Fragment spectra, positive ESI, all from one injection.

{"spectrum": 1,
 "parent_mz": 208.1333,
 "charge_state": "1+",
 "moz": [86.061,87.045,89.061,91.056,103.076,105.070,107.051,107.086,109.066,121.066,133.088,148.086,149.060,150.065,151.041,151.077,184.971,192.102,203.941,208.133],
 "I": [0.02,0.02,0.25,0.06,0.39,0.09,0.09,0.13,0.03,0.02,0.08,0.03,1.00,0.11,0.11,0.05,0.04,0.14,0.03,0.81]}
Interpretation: Ion formula C12H18NO2+; adduct and structure open. Confidence 1.00. Retention 0.3 min.
Fragment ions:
208.133 = C12H18NO2+ (precursor)
192.102 = C11H14NO2+
151.077 = C9H11O2+
149.060 = C9H9O2+
107.086 = C8H11+
107.051 = C7H7O+
105.070 = C8H9+
103.076 = C5H11O2+
91.056 = C7H7+

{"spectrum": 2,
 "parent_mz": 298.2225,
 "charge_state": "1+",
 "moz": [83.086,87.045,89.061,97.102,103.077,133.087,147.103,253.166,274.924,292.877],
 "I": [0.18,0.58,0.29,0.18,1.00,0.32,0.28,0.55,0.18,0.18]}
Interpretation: Ion C13H32NO6+, likely [M+NH4]+ of C13H28O6; structure open. Confidence 0.91. Retention 0.2 min.
Fragment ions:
253.166 = C11H25O6+
147.103 = C7H15O3+
133.087 = C6H13O3+
103.077 = C5H11O2+
97.102 = C7H13+
89.061 = C4H9O2+
87.045 = C4H7O2+
83.086 = C6H11+

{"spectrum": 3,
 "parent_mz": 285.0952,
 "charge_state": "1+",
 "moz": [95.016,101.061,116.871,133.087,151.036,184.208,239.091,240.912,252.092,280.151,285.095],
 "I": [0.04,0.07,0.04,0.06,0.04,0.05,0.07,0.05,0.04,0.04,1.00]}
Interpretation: Ion formula C11H18NaO7+; adduct and structure open. This ion alone may not settle the call. Confidence 0.91. Retention 3.7 min.
Fragment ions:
285.095 = C11H18NaO7+ (precursor)
239.091 = C10H16NaO5+
151.036 = C6H8NaO3+
133.087 = C6H13O3+
101.061 = C5H9O2+

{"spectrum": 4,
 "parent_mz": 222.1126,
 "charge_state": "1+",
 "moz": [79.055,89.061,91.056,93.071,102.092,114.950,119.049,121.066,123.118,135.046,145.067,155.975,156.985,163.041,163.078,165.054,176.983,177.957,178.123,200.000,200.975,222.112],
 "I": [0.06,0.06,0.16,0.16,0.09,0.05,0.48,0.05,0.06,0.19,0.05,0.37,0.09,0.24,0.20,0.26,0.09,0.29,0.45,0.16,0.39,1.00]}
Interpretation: Ion formula C12H16NO3+; adduct and structure open. Confidence 0.96. Retention 1.8 min.
Fragment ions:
222.112 = C12H16NO3+ (precursor)
178.123 = C11H16NO+
165.054 = C9H9O3+
135.046 = C8H7O2+
123.118 = C9H15+
121.066 = C8H9O+
119.049 = C8H7O+
102.092 = C5H12NO+
93.071 = C7H9+
91.056 = C7H7+
79.055 = C6H7+

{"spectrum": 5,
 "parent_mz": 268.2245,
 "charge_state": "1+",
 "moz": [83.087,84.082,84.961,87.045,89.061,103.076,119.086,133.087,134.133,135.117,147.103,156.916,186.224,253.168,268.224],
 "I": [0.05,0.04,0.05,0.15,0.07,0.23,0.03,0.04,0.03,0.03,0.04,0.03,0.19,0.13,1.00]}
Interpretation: Ion formula C14H31NNaO2+; adduct and structure open. This ion alone may not settle the call. Confidence 0.96. Retention 4.0 min.
Fragment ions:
268.224 = C14H31NNaO2+ (precursor)
135.117 = C10H15+
103.076 = C5H11O2+
87.045 = C4H7O2+
84.082 = C5H10N+
83.087 = C6H11+

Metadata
Organism: Homo sapiens
MS platform: Q Exactive
Preparation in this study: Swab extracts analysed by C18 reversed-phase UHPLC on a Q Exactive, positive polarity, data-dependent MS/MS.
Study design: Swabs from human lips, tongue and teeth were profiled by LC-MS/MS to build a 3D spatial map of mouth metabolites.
Material: mouth swab
Method: C18 RP-UHPLC, Q Exactive, positive mode
Data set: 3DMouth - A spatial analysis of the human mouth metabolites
